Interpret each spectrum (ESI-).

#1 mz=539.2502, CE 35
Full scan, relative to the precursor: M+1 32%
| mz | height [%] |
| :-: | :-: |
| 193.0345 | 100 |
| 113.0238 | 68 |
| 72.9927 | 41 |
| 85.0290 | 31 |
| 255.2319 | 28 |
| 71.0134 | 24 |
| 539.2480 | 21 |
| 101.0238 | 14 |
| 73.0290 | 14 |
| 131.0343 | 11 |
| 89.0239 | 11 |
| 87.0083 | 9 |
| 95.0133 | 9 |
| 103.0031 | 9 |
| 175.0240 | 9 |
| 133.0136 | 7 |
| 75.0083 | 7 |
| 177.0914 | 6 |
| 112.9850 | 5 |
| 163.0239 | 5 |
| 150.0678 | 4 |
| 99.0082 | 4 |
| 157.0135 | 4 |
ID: Likely formula C27H40O11 ([M-H]-, ion C27H39O11-). Observed at 505 s.
Assigned peaks: 539.2480 C27H39O11- precursor; 255.2319 C16H31O2-; 193.0345 C6H9O7-; 177.0914 C11H13O2-; 175.0240 C6H7O6-; 163.0239 C5H7O6-; 157.0135 C6H5O5-; 133.0136 C4H5O5-; 131.0343 C5H7O4-; 113.0238 C5H5O3-; 103.0031 C3H3O4-; 101.0238 C4H5O3-; 99.0082 C4H3O3-; 95.0133 C5H3O2-; 89.0239 C3H5O3-; 87.0083 C3H3O3-; 85.0290 C4H5O2-; 75.0083 C2H3O3-; 73.0290 C3H5O2-; 72.9927 C2HO3-; 71.0134 C3H3O2-

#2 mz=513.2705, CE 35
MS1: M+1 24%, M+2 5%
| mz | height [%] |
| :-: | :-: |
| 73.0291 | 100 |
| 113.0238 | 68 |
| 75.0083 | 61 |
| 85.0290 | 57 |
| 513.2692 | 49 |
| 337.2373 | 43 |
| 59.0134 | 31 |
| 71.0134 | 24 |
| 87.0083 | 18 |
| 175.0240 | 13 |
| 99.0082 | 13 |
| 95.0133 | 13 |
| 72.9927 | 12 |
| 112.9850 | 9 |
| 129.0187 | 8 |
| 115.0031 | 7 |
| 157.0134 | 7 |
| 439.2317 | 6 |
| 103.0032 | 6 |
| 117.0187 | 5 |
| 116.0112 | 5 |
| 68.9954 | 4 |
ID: Likely formula C26H42O10 ([M-H]-, ion C26H41O10-). Observed at 505 s.
Assigned peaks: 513.2692 C26H41O10- precursor; 439.2317 C23H35O8- loss of C3H6O2; 337.2373 C20H33O4- loss of C6H8O6; 175.0240 C6H7O6-; 157.0134 C6H5O5-; 129.0187 C5H5O4-; 117.0187 C4H5O4-; 115.0031 C4H3O4-; 113.0238 C5H5O3-; 103.0032 C3H3O4-; 99.0082 C4H3O3-; 95.0133 C5H3O2-; 87.0083 C3H3O3-; 85.0290 C4H5O2-; 75.0083 C2H3O3-; 73.0291 C3H5O2-; 72.9927 C2HO3-; 71.0134 C3H3O2-; 59.0134 C2H3O2-

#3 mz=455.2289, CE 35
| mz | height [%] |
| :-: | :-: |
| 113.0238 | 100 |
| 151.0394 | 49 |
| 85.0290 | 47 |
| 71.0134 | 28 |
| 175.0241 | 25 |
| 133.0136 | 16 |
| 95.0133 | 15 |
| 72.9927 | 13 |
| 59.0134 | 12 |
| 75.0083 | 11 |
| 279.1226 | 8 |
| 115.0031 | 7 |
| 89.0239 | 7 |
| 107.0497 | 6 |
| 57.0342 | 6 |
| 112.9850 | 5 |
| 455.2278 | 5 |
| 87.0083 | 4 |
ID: Likely formula C23H36O9 ([M-H]-, ion C23H35O9-). Observed at 507 s.
Assigned peaks: 455.2278 C23H35O9- precursor; 279.1226 C15H19O5- loss of C8H16O4; 175.0241 C6H7O6-; 151.0394 C8H7O3-; 133.0136 C4H5O5-; 115.0031 C4H3O4-; 113.0238 C5H5O3-; 107.0497 C7H7O-; 95.0133 C5H3O2-; 89.0239 C3H5O3-; 87.0083 C3H3O3-; 85.0290 C4H5O2-; 75.0083 C2H3O3-; 72.9927 C2HO3-; 71.0134 C3H3O2-; 59.0134 C2H3O2-; 57.0342 C3H5O-

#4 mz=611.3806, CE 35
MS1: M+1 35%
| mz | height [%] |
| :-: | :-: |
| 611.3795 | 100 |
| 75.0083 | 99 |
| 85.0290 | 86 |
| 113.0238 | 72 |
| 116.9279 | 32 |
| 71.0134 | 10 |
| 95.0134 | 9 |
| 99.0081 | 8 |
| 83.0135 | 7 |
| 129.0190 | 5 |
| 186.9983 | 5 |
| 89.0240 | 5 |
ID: Likely formula C33H56O10 ([M-H]-, ion C33H55O10-). Likely class: Steroids and steroid derivatives. Observed at 510 s.
Assigned peaks: 611.3795 C33H55O10- precursor; 129.0190 C5H5O4-; 113.0238 C5H5O3-; 99.0081 C4H3O3-; 95.0134 C5H3O2-; 89.0240 C3H5O3-; 85.0290 C4H5O2-; 83.0135 C4H3O2-; 75.0083 C2H3O3-; 71.0134 C3H3O2-
Ranked candidates for C33H56O10 [M-H]-: cholestane-3,7,12,25-tetrol-3-glucuronide, CC(CCCC(C)(C)O)C1CCC2C3C(O)CC4CC(OC5OC(C(=O)O)C(O)C(O)C5O)CCC4(C)C3CC(O)C12C: 0.16; other: 0.84

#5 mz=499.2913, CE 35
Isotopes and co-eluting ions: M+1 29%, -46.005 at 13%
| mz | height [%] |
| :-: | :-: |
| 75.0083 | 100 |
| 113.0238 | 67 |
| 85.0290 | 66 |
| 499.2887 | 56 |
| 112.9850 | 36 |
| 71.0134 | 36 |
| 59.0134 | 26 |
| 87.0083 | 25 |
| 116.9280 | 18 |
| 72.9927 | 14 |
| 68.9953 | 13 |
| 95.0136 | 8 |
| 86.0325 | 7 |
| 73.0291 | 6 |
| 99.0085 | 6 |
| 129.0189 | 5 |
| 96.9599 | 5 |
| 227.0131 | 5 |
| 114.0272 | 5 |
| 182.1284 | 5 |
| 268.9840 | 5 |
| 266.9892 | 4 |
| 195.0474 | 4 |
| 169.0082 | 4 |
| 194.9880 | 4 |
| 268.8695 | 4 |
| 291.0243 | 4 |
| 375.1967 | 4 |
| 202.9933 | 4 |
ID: Composition C26H43O9-; not identified further. Observed at 511 s.
Assigned peaks: 499.2887 C26H43O9- precursor; 129.0189 C5H5O4-; 113.0238 C5H5O3-; 99.0085 C4H3O3-; 95.0136 C5H3O2-; 87.0083 C3H3O3-; 85.0290 C4H5O2-; 75.0083 C2H3O3-; 73.0291 C3H5O2-; 72.9927 C2HO3-; 71.0134 C3H3O2-; 59.0134 C2H3O2-

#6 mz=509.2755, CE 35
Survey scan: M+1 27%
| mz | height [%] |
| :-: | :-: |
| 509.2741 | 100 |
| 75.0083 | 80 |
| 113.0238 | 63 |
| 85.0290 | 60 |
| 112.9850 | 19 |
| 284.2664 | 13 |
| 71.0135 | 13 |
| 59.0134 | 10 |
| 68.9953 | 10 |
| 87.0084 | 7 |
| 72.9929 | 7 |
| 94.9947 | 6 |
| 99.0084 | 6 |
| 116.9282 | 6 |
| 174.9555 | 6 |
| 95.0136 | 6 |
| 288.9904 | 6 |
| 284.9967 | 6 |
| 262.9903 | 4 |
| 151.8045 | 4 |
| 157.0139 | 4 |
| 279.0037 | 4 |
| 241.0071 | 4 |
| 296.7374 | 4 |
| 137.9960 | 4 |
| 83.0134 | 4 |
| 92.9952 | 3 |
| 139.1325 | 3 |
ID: Likely formula C27H42O9 ([M-H]-, ion C27H41O9-). Observed at 512 s.
Assigned peaks: 509.2741 C27H41O9- precursor; 157.0139 C6H5O5-; 113.0238 C5H5O3-; 99.0084 C4H3O3-; 95.0136 C5H3O2-; 87.0084 C3H3O3-; 85.0290 C4H5O2-; 83.0134 C4H3O2-; 75.0083 C2H3O3-; 72.9929 C2HO3-; 71.0135 C3H3O2-; 59.0134 C2H3O2-

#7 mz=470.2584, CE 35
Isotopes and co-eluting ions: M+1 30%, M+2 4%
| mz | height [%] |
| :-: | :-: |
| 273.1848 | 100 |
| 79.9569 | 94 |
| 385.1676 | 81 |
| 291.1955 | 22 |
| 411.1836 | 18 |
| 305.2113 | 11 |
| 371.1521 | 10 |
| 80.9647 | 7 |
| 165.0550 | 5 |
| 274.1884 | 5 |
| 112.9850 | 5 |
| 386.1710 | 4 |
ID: Best formula C24H41NO6S as [M-H]-; not identified further. Observed at 512 s.
Assigned peaks: 411.1836 C21H31O6S- loss of C3H9N; 385.1676 C19H29O6S- loss of C5H11N; 371.1521 C18H27O6S- loss of C6H13N; 305.2113 C19H29O3- loss of C5H11NO3S; 291.1955 C18H27O3- loss of C6H13NO3S; 273.1848 C18H25O2- loss of C6H15NO4S; 165.0550 C9H9O3-; 80.9647 HO3S-

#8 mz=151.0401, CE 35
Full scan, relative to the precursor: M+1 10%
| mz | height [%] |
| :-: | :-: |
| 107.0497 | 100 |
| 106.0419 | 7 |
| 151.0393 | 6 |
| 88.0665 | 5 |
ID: Composition C8H7O3-; not identified further. Observed at 516 s.
Assigned peaks: 151.0393 C8H7O3- precursor; 107.0497 C7H7O- loss of CO2

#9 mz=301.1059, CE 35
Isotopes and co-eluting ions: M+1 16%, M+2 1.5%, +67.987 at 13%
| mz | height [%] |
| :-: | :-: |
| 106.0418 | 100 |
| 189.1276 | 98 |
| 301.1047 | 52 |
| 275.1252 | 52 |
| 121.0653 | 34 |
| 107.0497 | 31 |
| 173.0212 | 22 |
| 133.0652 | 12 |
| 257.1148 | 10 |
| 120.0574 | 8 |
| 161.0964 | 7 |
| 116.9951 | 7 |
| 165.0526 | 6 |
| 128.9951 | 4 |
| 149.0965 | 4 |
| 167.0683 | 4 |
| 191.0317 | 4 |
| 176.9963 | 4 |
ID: Likely formula C15H20O5 ([M+Na-2H]-, ion C15H18NaO5-). This ion alone may not settle the call. Observed at 516 s.
Assigned peaks: 301.1047 C15H18NaO5- precursor; 257.1148 C14H18NaO3- loss of CO2; 191.0317 C8H8NaO4- loss of C7H10O; 189.1276 C13H17O- loss of C2HNaO4; 173.0212 C8H6NaO3- loss of C7H12O2; 167.0683 C7H12NaO3- loss of C8H6O2; 165.0526 C7H10NaO3- loss of C8H8O2; 161.0964 C11H13O- loss of C4H5NaO4; 149.0965 C10H13O- loss of C5H5NaO4; 133.0652 C9H9O- loss of C6H9NaO4; 121.0653 C8H9O- loss of C7H9NaO4; 107.0497 C7H7O- loss of C8H11NaO4; 106.0418 C7H6O-•

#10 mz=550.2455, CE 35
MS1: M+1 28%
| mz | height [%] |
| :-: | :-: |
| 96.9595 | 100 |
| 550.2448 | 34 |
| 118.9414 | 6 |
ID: Likely formula C26H43NO8S ([M+Na-2H]-, ion C26H41NNaO8S-). Likely class: Steroids and steroid derivatives. This ion alone may not settle the call. Observed at 517 s.
Assigned peaks: 550.2448 C26H41NNaO8S- precursor; 96.9595 HO4S-

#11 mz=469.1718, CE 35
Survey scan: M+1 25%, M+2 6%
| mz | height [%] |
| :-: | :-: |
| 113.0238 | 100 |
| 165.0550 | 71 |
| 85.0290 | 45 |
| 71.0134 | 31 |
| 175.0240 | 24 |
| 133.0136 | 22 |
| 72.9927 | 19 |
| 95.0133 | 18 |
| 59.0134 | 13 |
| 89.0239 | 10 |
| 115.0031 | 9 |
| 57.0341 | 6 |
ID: Likely formula C22H30O11 ([M-H]-, ion C22H29O11-). Observed at 517 s.
Assigned peaks: 175.0240 C6H7O6-; 165.0550 C9H9O3-; 133.0136 C4H5O5-; 115.0031 C4H3O4-; 113.0238 C5H5O3-; 95.0133 C5H3O2-; 89.0239 C3H5O3-; 85.0290 C4H5O2-; 72.9927 C2HO3-; 71.0134 C3H3O2-; 59.0134 C2H3O2-; 57.0341 C3H5O-

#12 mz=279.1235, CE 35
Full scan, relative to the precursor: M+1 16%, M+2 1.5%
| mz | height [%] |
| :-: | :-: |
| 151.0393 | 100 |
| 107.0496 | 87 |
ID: Likely formula C15H20O5 ([M-H]-, ion C15H19O5-). Likely class: Benzene and substituted derivatives. Observed at 520 s.
Assigned peaks: 151.0393 C8H7O3- loss of C7H12O2; 107.0496 C7H7O- loss of C8H12O4
Ranked candidates for C15H20O5 [M-H]-: 3-(4-carboxy-4-methylpentoxy)-4-methylbenzoic acid, Cc1ccc(C(=O)O)cc1OCCCC(C)(C)C(=O)O: 0.28; other: 0.72

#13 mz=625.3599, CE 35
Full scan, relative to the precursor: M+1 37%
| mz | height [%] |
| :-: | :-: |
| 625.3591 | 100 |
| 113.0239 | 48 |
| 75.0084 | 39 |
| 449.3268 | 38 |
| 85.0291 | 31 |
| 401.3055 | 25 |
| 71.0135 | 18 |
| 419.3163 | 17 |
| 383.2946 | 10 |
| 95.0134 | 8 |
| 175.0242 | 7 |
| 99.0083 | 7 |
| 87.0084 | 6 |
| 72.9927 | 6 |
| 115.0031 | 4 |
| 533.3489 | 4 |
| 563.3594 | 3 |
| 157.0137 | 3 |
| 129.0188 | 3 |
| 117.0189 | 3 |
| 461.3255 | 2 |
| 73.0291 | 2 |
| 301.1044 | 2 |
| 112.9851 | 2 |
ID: Likely formula C33H54O11 ([M-H]-, ion C33H53O11-). Observed at 522 s.
Assigned peaks: 625.3591 C33H53O11- precursor; 461.3255 C28H45O5- loss of C5H8O6; 383.2946 C26H39O2-; 175.0242 C6H7O6-; 157.0137 C6H5O5-; 129.0188 C5H5O4-; 117.0189 C4H5O4-; 115.0031 C4H3O4-; 113.0239 C5H5O3-; 99.0083 C4H3O3-; 95.0134 C5H3O2-; 87.0084 C3H3O3-; 85.0291 C4H5O2-; 75.0084 C2H3O3-; 73.0291 C3H5O2-; 72.9927 C2HO3-; 71.0135 C3H3O2-

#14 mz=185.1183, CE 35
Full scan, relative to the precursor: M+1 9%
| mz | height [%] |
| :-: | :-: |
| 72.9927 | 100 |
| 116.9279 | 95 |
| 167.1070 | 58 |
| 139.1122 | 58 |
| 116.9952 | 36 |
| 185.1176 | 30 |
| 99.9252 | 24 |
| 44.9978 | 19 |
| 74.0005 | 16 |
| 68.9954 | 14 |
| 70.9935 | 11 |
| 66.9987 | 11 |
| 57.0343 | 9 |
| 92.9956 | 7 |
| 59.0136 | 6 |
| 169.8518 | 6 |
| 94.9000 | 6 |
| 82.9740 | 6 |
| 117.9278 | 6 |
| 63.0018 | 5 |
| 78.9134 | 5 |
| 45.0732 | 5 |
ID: Composition C10H17O3-; not identified further. Observed at 522 s.
Assigned peaks: 185.1176 C10H17O3- precursor; 167.1070 C10H15O2- loss of H2O; 139.1122 C9H15O- loss of CH2O2; 72.9927 C2HO3- loss of C8H16; 59.0136 C2H3O2- loss of C8H14O; 57.0343 C3H5O- loss of C7H12O2; 44.9978 CHO2- loss of C9H16O

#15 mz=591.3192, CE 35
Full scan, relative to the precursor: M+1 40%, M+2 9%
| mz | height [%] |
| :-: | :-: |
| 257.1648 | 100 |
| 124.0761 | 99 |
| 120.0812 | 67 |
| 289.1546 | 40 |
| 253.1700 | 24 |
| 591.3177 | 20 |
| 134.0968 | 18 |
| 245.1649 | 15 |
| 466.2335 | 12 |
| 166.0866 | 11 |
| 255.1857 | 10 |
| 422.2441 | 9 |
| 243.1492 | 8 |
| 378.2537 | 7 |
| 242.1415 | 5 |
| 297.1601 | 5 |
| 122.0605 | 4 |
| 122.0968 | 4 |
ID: Likely formula C33H44N4O6 ([M-H]-, ion C33H43N4O6-). Likely class: Tetrapyrroles and derivatives. Observed at 523 s.
Assigned peaks: 591.3177 C33H43N4O6- precursor; 378.2537 C24H32N3O-; 297.1601 C18H21N2O2-; 289.1546 C16H21N2O3-; 257.1648 C16H21N2O-; 255.1857 C17H23N2-; 253.1700 C17H21N2-; 245.1649 C15H21N2O-; 243.1492 C15H19N2O-; 166.0866 C9H12NO2-; 134.0968 C9H12N-; 124.0761 C7H10NO-; 122.0968 C8H12N-; 122.0605 C7H8NO-; 120.0812 C8H10N-
Ranked candidates for C33H44N4O6 [M-H]-: Urobilinogen, CCC1=C(C)C(Cc2[nH]c(Cc3[nH]c(CC4NC(=O)C(C)=C4CC)c(C)c3CCC(=O)O)c(CCC(=O)O)c2C)NC1=O: 0.43; CCC1=C(C)C(Cc2[nH]c(Cc3[nH]c(CC4NC(=O)C(CC)=C4C)c(C)c3CCC(=O)O)c(CCC(=O)O)c2C)NC1=O: 0.06; other: 0.51

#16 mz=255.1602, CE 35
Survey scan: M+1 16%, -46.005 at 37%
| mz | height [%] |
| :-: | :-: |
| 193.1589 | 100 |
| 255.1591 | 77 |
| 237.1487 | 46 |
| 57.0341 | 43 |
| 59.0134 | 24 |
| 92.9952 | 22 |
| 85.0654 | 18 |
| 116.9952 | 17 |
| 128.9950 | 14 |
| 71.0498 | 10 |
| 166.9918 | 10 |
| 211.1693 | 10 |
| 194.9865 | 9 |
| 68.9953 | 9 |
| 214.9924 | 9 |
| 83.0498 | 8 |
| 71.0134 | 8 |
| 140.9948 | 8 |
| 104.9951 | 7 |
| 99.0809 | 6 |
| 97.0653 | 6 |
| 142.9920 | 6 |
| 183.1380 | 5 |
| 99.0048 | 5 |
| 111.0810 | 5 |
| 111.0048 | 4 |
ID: Composition C14H23O4-; not identified further. Observed at 525 s.
Assigned peaks: 255.1591 C14H23O4- precursor; 237.1487 C14H21O3- loss of H2O; 211.1693 C13H23O2- loss of CO2; 193.1589 C13H21O- loss of CH2O3; 183.1380 C11H19O2- loss of C3H4O2; 111.0810 C7H11O- loss of C7H12O3; 99.0809 C6H11O- loss of C8H12O3; 97.0653 C6H9O- loss of C8H14O3; 85.0654 C5H9O- loss of C9H14O3; 83.0498 C5H7O- loss of C9H16O3; 71.0498 C4H7O- loss of C10H16O3; 71.0134 C3H3O2- loss of C11H20O2; 59.0134 C2H3O2- loss of C12H20O2; 57.0341 C3H5O- loss of C11H18O3

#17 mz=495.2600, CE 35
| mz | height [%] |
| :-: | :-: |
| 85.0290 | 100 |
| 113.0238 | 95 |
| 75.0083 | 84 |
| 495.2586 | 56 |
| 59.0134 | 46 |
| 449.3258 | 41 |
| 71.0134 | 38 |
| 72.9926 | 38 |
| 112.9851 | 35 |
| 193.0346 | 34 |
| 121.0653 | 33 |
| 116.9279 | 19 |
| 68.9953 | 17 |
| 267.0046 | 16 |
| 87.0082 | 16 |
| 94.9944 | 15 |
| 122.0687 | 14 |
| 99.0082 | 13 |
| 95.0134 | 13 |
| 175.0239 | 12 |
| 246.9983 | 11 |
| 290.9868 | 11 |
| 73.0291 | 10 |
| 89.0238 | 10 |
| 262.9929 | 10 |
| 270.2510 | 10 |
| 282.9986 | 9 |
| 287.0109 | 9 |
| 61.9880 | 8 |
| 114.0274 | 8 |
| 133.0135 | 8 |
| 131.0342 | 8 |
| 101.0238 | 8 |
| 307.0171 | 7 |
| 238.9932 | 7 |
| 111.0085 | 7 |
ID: Likely formula C26H40O9 ([M-H]-, ion C26H39O9-). Observed at 530 s.
Assigned peaks: 495.2586 C26H39O9- precursor; 193.0346 C6H9O7-; 175.0239 C6H7O6-; 133.0135 C4H5O5-; 131.0342 C5H7O4-; 121.0653 C8H9O-; 113.0238 C5H5O3-; 111.0085 C5H3O3-; 101.0238 C4H5O3-; 99.0082 C4H3O3-; 95.0134 C5H3O2-; 89.0238 C3H5O3-; 87.0082 C3H3O3-; 85.0290 C4H5O2-; 75.0083 C2H3O3-; 73.0291 C3H5O2-; 72.9926 C2HO3-; 71.0134 C3H3O2-; 59.0134 C2H3O2-
Ranked candidates for C26H40O9 [M-H]-: O=C(O)CCCC=CCC=CCC=CCC=CCCCCCOC1OC(C(=O)O)C(O)C(O)C1O: 0.10; other: 0.90

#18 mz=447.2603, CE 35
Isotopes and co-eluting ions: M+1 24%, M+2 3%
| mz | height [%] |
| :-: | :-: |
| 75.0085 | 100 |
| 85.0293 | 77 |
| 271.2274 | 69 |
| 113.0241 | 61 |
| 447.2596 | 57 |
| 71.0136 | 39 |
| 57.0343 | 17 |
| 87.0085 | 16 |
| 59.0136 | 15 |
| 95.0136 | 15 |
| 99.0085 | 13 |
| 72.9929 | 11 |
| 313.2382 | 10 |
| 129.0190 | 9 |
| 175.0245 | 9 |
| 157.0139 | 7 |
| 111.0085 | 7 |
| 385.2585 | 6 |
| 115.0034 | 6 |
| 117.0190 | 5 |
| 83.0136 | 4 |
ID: Likely formula C22H40O9 ([M-H]-, ion C22H39O9-). Likely class: Fatty Acyls. Observed at 534 s.
Assigned peaks: 447.2596 C22H39O9- precursor; 385.2585 C21H37O6- loss of CH2O3; 271.2274 C16H31O3- loss of C6H8O6; 175.0245 C6H7O6-; 157.0139 C6H5O5-; 129.0190 C5H5O4-; 117.0190 C4H5O4-; 115.0034 C4H3O4-; 113.0241 C5H5O3-; 111.0085 C5H3O3-; 99.0085 C4H3O3-; 95.0136 C5H3O2-; 87.0085 C3H3O3-; 85.0293 C4H5O2-; 83.0136 C4H3O2-; 75.0085 C2H3O3-; 72.9929 C2HO3-; 71.0136 C3H3O2-; 59.0136 C2H3O2-; 57.0343 C3H5O-

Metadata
Organism: Homo sapiens
Instrument: Thermo Orbitrap Fusion Lumos Tribrid
Material: bone marrow serum
Clinical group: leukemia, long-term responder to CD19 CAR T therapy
Time: day 28 after CAR T infusion
Treatment: CD19 CAR T cell therapy
Method: reversed-phase negative
Sample metadata: outcome: Long-term responders
Data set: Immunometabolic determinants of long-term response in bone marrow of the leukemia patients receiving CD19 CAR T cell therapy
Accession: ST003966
